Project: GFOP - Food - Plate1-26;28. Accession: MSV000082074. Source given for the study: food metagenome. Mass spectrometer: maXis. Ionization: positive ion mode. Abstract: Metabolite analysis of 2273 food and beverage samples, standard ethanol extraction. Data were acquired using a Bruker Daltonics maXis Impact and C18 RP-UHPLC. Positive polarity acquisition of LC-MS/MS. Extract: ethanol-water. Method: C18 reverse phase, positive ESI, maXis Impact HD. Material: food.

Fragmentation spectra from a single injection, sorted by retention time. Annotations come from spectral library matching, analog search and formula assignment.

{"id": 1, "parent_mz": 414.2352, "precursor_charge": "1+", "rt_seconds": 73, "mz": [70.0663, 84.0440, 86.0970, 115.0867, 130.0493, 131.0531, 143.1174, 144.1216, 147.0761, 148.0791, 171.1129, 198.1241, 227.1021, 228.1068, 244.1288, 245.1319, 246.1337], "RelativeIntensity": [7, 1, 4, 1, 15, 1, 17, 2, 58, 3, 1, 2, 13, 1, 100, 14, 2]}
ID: Likely formula C18H31N5O6 ([M+H]+, ion C18H32N5O6+). Likely class: Polypeptides.
Candidates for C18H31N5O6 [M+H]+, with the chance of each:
  CC(C)CC(NC(=O)CN)C(=O)N1CCCC1C(=O)NC(CCC(N)=O)C(=O)O (in silico) (0.06)
  CCC(C)C(NC(=O)CN)C(=O)N1CCCC1C(=O)NC(CCC(N)=O)C(=O)O (in silico) (0.05)
  not listed (0.89)
Annotated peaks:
  130.0493 = C5H8NO3+
  143.1174 = C7H15N2O+
  147.0761 = C5H11N2O3+
  227.1021 = C10H15N2O4+
  244.1288 = C10H18N3O4+

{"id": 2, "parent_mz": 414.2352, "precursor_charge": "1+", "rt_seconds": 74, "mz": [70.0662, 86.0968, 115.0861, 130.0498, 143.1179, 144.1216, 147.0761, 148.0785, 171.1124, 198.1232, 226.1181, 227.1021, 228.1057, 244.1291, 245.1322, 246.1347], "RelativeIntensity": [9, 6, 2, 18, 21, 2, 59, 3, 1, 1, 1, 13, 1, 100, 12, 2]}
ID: Likely formula C18H31N5O6 ([M+H]+, ion C18H32N5O6+). Likely class: Polypeptides.
Candidates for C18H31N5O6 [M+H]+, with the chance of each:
  CC(C)CC(NC(=O)CN)C(=O)N1CCCC1C(=O)NC(CCC(N)=O)C(=O)O (in silico) (0.06)
  CCC(C)C(NC(=O)CN)C(=O)N1CCCC1C(=O)NC(CCC(N)=O)C(=O)O (in silico) (0.05)
  not listed (0.89)
Annotated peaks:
  70.0662 = C4H8N+
  86.0968 = C5H12N+
  130.0498 = C5H8NO3+
  143.1179 = C7H15N2O+
  147.0761 = C5H11N2O3+
  227.1021 = C10H15N2O4+
  244.1291 = C10H18N3O4+

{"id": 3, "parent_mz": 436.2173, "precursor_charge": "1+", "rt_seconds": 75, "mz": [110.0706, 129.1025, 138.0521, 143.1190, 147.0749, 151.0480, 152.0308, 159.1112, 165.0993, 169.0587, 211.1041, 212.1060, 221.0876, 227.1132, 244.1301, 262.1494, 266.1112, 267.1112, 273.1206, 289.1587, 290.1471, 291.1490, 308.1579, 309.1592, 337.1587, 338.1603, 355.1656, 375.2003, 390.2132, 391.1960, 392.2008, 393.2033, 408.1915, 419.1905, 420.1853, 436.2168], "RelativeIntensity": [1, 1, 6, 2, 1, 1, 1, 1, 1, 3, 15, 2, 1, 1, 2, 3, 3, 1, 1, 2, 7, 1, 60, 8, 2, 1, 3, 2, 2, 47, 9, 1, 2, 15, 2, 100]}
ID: Likely formula C18H31N5O6 ([M+Na]+, ion C18H31N5NaO6+). Likely class: Polypeptides.
Candidates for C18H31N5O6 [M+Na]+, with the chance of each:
  CC(C)CC(N)C(=O)NCC(=O)N1CCCC1C(=O)NC(CCC(N)=O)C(=O)O (in silico) (0.07)
  CCC(C)C(N)C(=O)NCC(=O)N1CCCC1C(=O)NC(CCC(N)=O)C(=O)O (in silico) (0.03)
  not listed (0.90)
Annotated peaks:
  138.0521 = C5H9NNaO2+
  169.0587 = C5H10N2NaO3+
  266.1112 = C10H17N3NaO4+
  391.1960 = C17H28N4NaO5+
  419.1905 = C18H28N4NaO6+
  436.2168 = C18H31N5NaO6+ precursor

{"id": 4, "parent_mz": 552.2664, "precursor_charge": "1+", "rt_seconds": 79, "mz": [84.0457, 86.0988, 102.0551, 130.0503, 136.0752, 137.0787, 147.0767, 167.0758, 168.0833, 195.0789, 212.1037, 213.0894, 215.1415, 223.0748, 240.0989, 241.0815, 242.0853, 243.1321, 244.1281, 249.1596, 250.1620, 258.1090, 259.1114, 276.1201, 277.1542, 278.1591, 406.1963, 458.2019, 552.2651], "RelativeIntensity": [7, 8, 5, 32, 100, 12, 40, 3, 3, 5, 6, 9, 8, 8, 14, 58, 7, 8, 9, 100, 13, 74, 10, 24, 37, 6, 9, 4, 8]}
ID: Likely formula C25H37N5O9 ([M+H]+, ion C25H38N5O9+). Likely class: Polypeptides.
Candidates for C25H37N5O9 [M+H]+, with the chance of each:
  CC(C)CC(NC(=O)C(N)Cc1ccc(O)cc1)C(=O)NC(CCC(=O)O)C(=O)NC(CCC(N)=O)C(=O)O (in silico) (0.07)
  CCC(C)C(NC(=O)C(N)Cc1ccc(O)cc1)C(=O)NC(CCC(=O)O)C(=O)NC(CCC(N)=O)C(=O)O (in silico) (0.03)
  not listed (0.90)
Annotated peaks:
  102.0551 = C4H8NO2+
  130.0503 = C5H8NO3+
  136.0752 = C8H10NO+
  147.0767 = C5H11N2O3+
  212.1037 = C9H14N3O3+
  223.0748 = C15H11O2+
  241.0815 = C10H13N2O5+
  244.1281 = C10H18N3O4+
  249.1596 = C14H21N2O2+
  258.1090 = C10H16N3O5+
  277.1542 = C15H21N2O3+
  406.1963 = C20H28N3O6+
  458.2019 = C22H28N5O6+
  552.2651 = C25H38N5O9+ precursor

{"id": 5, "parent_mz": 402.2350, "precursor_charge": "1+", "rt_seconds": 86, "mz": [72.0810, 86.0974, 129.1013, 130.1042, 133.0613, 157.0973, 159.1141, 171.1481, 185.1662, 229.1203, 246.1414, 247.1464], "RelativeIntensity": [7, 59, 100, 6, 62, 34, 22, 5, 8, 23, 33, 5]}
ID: Likely formula C17H31N5O6 ([M+H]+, ion C17H32N5O6+). Likely class: Polypeptides.
Candidates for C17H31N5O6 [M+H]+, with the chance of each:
  CC(C)CC(NC(=O)C(NC(=O)CN)C(C)C)C(=O)NC(CC(N)=O)C(=O)O (in silico) (0.10)
  CCC(C)C(NC(=O)C(NC(=O)CN)C(C)C)C(=O)NC(CC(N)=O)C(=O)O (in silico) (0.05)
  not listed (0.85)
Annotated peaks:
  72.0810 = C4H10N+
  86.0974 = C5H12N+
  129.1013 = C6H13N2O+
  133.0613 = C4H9N2O3+
  157.0973 = C7H13N2O2+

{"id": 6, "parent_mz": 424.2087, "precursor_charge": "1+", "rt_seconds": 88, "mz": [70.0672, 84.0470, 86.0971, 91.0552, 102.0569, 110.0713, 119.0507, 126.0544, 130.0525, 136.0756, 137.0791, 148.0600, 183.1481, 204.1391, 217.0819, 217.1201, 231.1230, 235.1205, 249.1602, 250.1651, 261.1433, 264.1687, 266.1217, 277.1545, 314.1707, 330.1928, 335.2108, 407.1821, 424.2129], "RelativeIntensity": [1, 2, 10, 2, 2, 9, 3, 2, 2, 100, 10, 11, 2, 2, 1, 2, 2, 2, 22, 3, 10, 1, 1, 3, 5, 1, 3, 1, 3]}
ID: Level 3: related to the [M+H]+ ion of H-Tyr-Ile-OH, CCC(C)C(NC(=O)C(N)Cc1ccc(O)cc1)C(=O)O, with +C5H7NO3 (+129.0426 Da). That gives C20H29N3O7 ([M+H]+). Likely change: a glutamyl residue added. Treat the relationship as a lead only.
Annotated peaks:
  86.0971 = C5H12N+
  91.0552 = C7H7+
  136.0756 = C8H10NO+
  249.1602 = C14H21N2O2+
  261.1433 = C11H21N2O5+
  266.1217 = C10H20NO7+
  407.1821 = C20H27N2O7+

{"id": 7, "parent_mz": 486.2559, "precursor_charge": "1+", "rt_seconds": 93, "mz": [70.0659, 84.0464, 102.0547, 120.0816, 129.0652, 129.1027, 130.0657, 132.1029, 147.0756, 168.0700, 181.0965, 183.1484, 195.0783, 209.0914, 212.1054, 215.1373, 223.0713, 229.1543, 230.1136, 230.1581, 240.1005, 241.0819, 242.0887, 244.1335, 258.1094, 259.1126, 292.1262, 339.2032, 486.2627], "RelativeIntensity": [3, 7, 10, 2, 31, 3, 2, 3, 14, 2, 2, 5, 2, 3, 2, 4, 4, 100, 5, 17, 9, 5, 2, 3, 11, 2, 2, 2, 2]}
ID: The ion is C21H36N5O8+.
Annotated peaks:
  102.0547 = C4H8NO2+
  129.0652 = C5H9N2O2+
  147.0756 = C5H11N2O3+
  183.1484 = C10H19N2O+
  223.0713 = C10H11N2O4+
  229.1543 = C11H21N2O3+
  230.1136 = C9H16N3O4+
  241.0819 = C10H13N2O5+
  258.1094 = C10H16N3O5+

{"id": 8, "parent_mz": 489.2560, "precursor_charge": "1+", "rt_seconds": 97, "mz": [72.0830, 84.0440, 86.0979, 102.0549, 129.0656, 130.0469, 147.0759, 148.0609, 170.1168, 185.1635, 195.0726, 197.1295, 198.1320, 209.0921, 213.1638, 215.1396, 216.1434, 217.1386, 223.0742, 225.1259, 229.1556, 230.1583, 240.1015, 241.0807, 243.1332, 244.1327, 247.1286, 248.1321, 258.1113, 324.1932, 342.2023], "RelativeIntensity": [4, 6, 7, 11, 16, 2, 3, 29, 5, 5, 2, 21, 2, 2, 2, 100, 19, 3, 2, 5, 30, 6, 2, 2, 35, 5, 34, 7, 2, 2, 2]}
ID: The ion is C21H37N4O9+. Likely class: Polypeptides.
Annotated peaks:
  84.0440 = C4H6NO+
  102.0549 = C4H8NO2+
  129.0656 = C5H9N2O2+
  148.0609 = C5H10NO4+
  170.1168 = C9H16NO2+
  185.1635 = C10H21N2O+
  197.1295 = C10H17N2O2+
  215.1396 = C10H19N2O3+
  229.1556 = C11H21N2O3+
  243.1332 = C11H19N2O4+
  244.1327 = C15H18NO2+
  247.1286 = C10H19N2O5+

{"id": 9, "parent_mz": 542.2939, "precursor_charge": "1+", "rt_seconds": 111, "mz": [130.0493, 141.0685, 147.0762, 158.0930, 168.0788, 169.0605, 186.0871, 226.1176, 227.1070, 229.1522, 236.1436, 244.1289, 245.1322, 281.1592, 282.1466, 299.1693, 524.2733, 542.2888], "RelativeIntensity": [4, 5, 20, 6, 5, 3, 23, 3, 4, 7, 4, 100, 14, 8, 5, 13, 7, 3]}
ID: Likely formula C23H39N7O8 ([M+H]+, ion C23H40N7O8+). Likely class: Polypeptides.
Candidates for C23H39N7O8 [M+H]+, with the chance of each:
  CC(C)CC(NC(=O)CNC(=O)C(N)CCC(N)=O)C(=O)N1CCCC1C(=O)NC(CCC(N)=O)C(=O)O (in silico) (0.10)
  CCC(C)C(NC(=O)CNC(=O)C(N)CCC(N)=O)C(=O)N1CCCC1C(=O)NC(CCC(N)=O)C(=O)O (in silico) (0.03)
  not listed (0.87)
Annotated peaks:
  130.0493 = C5H8NO3+
  147.0762 = C5H11N2O3+
  158.0930 = C6H12N3O2+
  186.0871 = C7H12N3O3+
  542.2888 = C23H40N7O8+ precursor

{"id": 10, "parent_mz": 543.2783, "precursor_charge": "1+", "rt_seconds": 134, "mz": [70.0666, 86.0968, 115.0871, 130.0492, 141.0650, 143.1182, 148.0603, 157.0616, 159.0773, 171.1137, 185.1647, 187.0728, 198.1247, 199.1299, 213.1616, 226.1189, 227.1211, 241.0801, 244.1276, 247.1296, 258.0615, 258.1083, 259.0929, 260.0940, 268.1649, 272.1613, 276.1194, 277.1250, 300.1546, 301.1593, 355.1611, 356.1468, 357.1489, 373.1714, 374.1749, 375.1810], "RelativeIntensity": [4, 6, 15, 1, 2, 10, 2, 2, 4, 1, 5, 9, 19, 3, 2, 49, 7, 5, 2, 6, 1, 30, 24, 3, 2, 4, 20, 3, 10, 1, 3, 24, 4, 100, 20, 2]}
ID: Likely formula C23H38N6O9 ([M+H]+, ion C23H39N6O9+).
Annotated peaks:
  86.0968 = C5H12N+
  115.0871 = C5H11N2O+
  143.1182 = C7H15N2O+
  159.0773 = C6H11N2O3+
  185.1647 = C10H21N2O+
  187.0728 = C8H7N6+
  226.1189 = C10H16N3O3+
  258.1083 = C10H16N3O5+
  272.1613 = C12H22N3O4+
  276.1194 = C10H18N3O6+
  300.1546 = C13H22N3O5+
  373.1714 = C15H25N4O7+

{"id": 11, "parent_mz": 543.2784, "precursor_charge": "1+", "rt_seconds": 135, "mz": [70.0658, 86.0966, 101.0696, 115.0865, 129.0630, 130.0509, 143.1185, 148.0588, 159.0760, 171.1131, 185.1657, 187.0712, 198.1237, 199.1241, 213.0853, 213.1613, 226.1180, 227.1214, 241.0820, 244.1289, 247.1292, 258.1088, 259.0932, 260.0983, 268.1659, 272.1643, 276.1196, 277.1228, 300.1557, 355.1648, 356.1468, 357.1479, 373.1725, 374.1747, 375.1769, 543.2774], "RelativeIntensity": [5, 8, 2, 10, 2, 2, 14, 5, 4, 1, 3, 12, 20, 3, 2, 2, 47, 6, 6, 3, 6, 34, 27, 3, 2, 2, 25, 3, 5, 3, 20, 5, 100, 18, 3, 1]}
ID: Likely formula C23H38N6O9 ([M+H]+, ion C23H39N6O9+).
Annotated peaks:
  70.0658 = C4H8N+
  86.0966 = C5H12N+
  115.0865 = C5H11N2O+
  143.1185 = C7H15N2O+
  187.0712 = C7H11N2O4+
  198.1237 = C9H16N3O2+
  226.1180 = C10H16N3O3+
  258.1088 = C10H16N3O5+
  276.1196 = C10H18N3O6+
  300.1557 = C13H22N3O5+
  373.1725 = C15H25N4O7+
  543.2774 = C23H39N6O9+ precursor

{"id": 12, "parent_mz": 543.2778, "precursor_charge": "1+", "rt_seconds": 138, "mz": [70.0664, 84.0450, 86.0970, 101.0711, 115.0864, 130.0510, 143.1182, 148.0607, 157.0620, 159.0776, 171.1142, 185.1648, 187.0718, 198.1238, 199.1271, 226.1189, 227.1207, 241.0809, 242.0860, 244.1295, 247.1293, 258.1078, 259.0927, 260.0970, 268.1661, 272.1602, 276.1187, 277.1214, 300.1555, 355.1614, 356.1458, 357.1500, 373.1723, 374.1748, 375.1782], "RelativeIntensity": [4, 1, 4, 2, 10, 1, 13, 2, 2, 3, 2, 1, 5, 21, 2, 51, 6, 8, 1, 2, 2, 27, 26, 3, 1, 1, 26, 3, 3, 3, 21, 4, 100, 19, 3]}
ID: Likely formula C23H38N6O9 ([M+H]+, ion C23H39N6O9+).
Candidates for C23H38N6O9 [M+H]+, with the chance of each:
  CCC(C)C(NC(=O)CN)C(=O)N1CCCC1C(=O)NC(CCC(N)=O)C(=O)NC(CCC(=O)O)C(=O)O (in silico) (0.12)
  CC(C)CC(NC(=O)CN)C(=O)N1CCCC1C(=O)NC(CCC(N)=O)C(=O)NC(CCC(=O)O)C(=O)O (in silico) (0.09)
  not listed (0.79)
Annotated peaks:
  86.0970 = C5H12N+
  115.0864 = C5H11N2O+
  143.1182 = C7H15N2O+
  198.1238 = C9H16N3O2+
  226.1189 = C10H16N3O3+
  241.0809 = C10H13N2O5+
  258.1078 = C10H16N3O5+
  276.1187 = C10H18N3O6+
  356.1458 = C15H22N3O7+
  373.1723 = C15H25N4O7+

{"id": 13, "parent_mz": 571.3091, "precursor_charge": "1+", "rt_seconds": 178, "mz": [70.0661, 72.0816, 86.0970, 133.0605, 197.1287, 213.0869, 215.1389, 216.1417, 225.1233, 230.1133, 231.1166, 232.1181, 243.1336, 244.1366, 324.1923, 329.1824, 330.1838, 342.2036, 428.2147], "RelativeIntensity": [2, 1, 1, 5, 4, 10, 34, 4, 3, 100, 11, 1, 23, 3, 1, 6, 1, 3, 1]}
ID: Likely formula C25H42N6O9 ([M+H]+, ion C25H43N6O9+). Likely class: Polypeptides.
Candidates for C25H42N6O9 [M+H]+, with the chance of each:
  CCC(C)C(NC(=O)C(N)CCC(=O)O)C(=O)NC(C(=O)N1CCCC1C(=O)NC(CC(N)=O)C(=O)O)C(C)C (0.49)
  not listed (0.51)
Annotated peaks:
  133.0605 = C4H9N2O3+
  197.1287 = C10H17N2O2+
  215.1389 = C10H19N2O3+
  230.1133 = C9H16N3O4+

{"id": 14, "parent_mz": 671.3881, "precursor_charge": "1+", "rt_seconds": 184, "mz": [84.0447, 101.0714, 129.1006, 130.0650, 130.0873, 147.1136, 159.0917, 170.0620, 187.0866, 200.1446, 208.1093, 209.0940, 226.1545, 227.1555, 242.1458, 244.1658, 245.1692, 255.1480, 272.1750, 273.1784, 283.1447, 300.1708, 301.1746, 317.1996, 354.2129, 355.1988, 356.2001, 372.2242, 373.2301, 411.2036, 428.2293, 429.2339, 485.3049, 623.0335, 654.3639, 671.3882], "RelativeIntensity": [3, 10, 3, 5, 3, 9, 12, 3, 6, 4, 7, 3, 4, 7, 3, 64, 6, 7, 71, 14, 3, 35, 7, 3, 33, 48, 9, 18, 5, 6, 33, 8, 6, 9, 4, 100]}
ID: Likely formula C33H50N8O7 ([M+H]+, ion C33H51N8O7+). Likely class: Polypeptides.
Annotated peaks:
  84.0447 = C4H6NO+
  101.0714 = C4H9N2O+
  130.0650 = C9H8N+
  147.1136 = C6H15N2O2+
  159.0917 = C10H11N2+
  187.0866 = C11H11N2O+
  200.1446 = C14H18N+
  226.1545 = C11H20N3O2+
  227.1555 = C15H19N2+
  242.1458 = C6H20N5O5+
  244.1658 = C11H22N3O3+
  255.1480 = C16H19N2O+
  272.1750 = C16H22N3O+
  283.1447 = C17H19N2O2+
  300.1708 = C17H22N3O2+
  317.1996 = C22H25N2+
  354.2129 = C16H28N5O4+
  372.2242 = C16H30N5O5+
  411.2036 = C22H27N4O4+
  428.2293 = C22H30N5O4+
  485.3049 = C22H41N6O6+
  654.3639 = C33H48N7O7+
  671.3882 = C33H51N8O7+ precursor

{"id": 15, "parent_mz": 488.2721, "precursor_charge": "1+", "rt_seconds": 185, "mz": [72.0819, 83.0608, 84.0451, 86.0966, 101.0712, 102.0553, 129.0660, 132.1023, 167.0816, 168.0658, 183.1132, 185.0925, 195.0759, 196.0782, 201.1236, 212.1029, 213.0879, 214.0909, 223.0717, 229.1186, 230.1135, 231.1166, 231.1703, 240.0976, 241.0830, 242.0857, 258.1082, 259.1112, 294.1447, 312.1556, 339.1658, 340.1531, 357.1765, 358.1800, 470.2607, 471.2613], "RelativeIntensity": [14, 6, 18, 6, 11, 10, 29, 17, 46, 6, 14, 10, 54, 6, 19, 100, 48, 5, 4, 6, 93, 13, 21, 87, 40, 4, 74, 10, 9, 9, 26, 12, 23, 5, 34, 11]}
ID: Likely formula C21H37N5O8 ([M+H]+, ion C21H38N5O8+).
Candidates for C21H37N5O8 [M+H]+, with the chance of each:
  CC(C)CC(NC(=O)C(NC(=O)C(CCC(=O)O)NC(=O)C(N)CCC(N)=O)C(C)C)C(=O)O (in silico) (0.08)
  CCC(C)C(NC(=O)C(NC(=O)C(CCC(=O)O)NC(=O)C(N)CCC(N)=O)C(C)C)C(=O)O (in silico) (0.05)
  not listed (0.87)
Annotated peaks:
  83.0608 = C4H7N2+
  84.0451 = C4H6NO+
  86.0966 = C5H12N+
  101.0712 = C4H9N2O+
  102.0553 = C4H8NO2+
  129.0660 = C5H9N2O2+
  132.1023 = C6H14NO2+
  167.0816 = C8H11N2O2+
  168.0658 = C8H10NO3+
  183.1132 = C9H15N2O2+
  185.0925 = C8H13N2O3+
  195.0759 = C9H11N2O3+
  201.1236 = C9H17N2O3+
  212.1029 = C9H14N3O3+
  213.0879 = C9H13N2O4+
  223.0717 = C10H11N2O4+
  229.1186 = C10H17N2O4+
  230.1135 = C9H16N3O4+
  231.1703 = C11H23N2O3+
  240.0976 = C10H14N3O4+
  241.0830 = C10H13N2O5+
  258.1082 = C10H16N3O5+
  294.1447 = C14H20N3O4+
  312.1556 = C14H22N3O5+
  339.1658 = C15H23N4O5+
  357.1765 = C15H25N4O6+
  470.2607 = C21H36N5O7+

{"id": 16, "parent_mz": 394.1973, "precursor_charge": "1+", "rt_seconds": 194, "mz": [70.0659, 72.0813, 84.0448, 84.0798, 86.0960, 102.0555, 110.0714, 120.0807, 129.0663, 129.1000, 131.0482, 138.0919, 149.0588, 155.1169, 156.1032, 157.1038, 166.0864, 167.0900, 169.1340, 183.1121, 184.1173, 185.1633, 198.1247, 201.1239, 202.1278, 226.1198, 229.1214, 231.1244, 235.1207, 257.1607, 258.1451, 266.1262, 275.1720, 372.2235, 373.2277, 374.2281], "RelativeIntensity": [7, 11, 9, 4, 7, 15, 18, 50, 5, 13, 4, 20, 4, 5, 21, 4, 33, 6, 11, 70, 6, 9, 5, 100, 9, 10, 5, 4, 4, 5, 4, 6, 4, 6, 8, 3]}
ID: Tentative: Glu-Val-Phe (C19H27N3O6, [M+H]+), CC(C)C(NC(=O)C(N)CCC(=O)O)C(=O)NC(Cc1ccccc1)C(=O)O, or a close isomer. Class: Polypeptides.
Annotated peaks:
  70.0659 = C4H8N+
  72.0813 = C4H10N+
  84.0448 = C4H6NO+
  84.0798 = C5H10N+
  86.0960 = C5H12N+
  102.0555 = C4H8NO2+
  110.0714 = C5H8N3+
  120.0807 = C8H10N+
  129.0663 = C5H9N2O2+
  131.0482 = C9H7O+
  138.0919 = C8H12NO+
  149.0588 = C9H9O2+
  155.1169 = C8H15N2O+
  166.0864 = C9H12NO2+
  183.1121 = C9H15N2O2+
  201.1239 = C9H17N2O3+
  229.1214 = C15H17O2+

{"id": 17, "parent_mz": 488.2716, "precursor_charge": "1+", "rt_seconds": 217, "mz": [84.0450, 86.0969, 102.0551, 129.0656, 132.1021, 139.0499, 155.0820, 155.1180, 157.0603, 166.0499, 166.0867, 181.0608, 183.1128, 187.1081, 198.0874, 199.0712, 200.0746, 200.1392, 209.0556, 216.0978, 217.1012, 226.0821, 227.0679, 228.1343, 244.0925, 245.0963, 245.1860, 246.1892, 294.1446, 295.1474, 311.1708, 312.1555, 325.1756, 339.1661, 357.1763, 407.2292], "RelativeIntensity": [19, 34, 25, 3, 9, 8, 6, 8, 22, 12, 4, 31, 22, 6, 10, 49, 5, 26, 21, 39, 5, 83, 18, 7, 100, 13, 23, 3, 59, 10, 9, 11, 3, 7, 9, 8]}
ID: Likely formula C21H37N5O8 ([M+H]+, ion C21H38N5O8+). Likely class: Polypeptides.
Candidates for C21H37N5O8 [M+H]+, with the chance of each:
  CC(C)CC(NC(=O)C(CC(C)C)NC(=O)C(CC(N)=O)NC(=O)C(N)CCC(=O)O)C(=O)O (in silico) (0.06)
  CCC(C)C(NC(=O)C(CC(N)=O)NC(=O)C(N)CCC(=O)O)C(=O)NC(CC(C)C)C(=O)O (in silico) (0.05)
  CCC(C)C(NC(=O)C(CC(C)C)NC(=O)C(CC(N)=O)NC(=O)C(N)CCC(=O)O)C(=O)O (in silico) (0.03)
  not listed (0.86)
Annotated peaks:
  84.0450 = C4H6NO+
  86.0969 = C5H12N+
  102.0551 = C4H8NO2+
  132.1021 = C6H14NO2+
  139.0499 = C6H7N2O2+
  155.0820 = C7H11N2O2+
  155.1180 = C8H15N2O+
  157.0603 = C6H9N2O3+
  166.0499 = C8H8NO3+
  166.0867 = C9H12NO2+
  181.0608 = C8H9N2O3+
  183.1128 = C9H15N2O2+
  187.1081 = C8H15N2O3+
  198.0874 = C8H12N3O3+
  199.0712 = C8H11N2O4+
  200.1392 = C9H18N3O2+
  209.0556 = C9H9N2O4+
  216.0978 = C8H14N3O4+
  226.0821 = C9H12N3O4+
  227.0679 = C12H9N3O2+•
  228.1343 = C10H18N3O3+
  244.0925 = C9H14N3O5+
  245.1860 = C12H25N2O3+
  294.1446 = C14H20N3O4+
  312.1555 = C14H22N3O5+
  339.1661 = C15H23N4O5+
  357.1763 = C15H25N4O6+
  407.2292 = C20H31N4O5+

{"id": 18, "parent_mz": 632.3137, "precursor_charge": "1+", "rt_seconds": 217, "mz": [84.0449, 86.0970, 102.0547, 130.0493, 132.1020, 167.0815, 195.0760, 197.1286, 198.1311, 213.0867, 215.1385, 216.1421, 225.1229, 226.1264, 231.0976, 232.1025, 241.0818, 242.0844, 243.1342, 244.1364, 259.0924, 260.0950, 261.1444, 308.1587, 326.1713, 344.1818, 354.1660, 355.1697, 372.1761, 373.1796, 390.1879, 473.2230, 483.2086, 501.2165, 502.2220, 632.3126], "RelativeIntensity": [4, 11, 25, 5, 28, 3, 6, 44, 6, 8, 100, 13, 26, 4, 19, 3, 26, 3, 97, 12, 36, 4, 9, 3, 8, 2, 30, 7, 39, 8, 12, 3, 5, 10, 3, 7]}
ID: Likely formula C27H45N5O12 ([M+H]+, ion C27H46N5O12+). Likely class: Carboxylic acids and derivatives.
Annotated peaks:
  84.0449 = C4H6NO+
  86.0970 = C5H12N+
  102.0547 = C4H8NO2+
  130.0493 = C5H8NO3+
  132.1020 = C6H14NO2+
  195.0760 = C9H11N2O3+
  197.1286 = C10H17N2O2+
  213.0867 = C9H13N2O4+
  215.1385 = C10H19N2O3+
  225.1229 = C11H17N2O3+
  231.0976 = C9H15N2O5+
  241.0818 = C10H13N2O5+
  243.1342 = C11H19N2O4+
  259.0924 = C10H15N2O6+
  261.1444 = C11H21N2O5+
  326.1713 = C15H24N3O5+
  354.1660 = C16H24N3O6+
  372.1761 = C16H26N3O7+
  390.1879 = C16H28N3O8+
  483.2086 = C21H31N4O9+
  501.2165 = C21H33N4O10+
  632.3126 = C27H46N5O12+ precursor
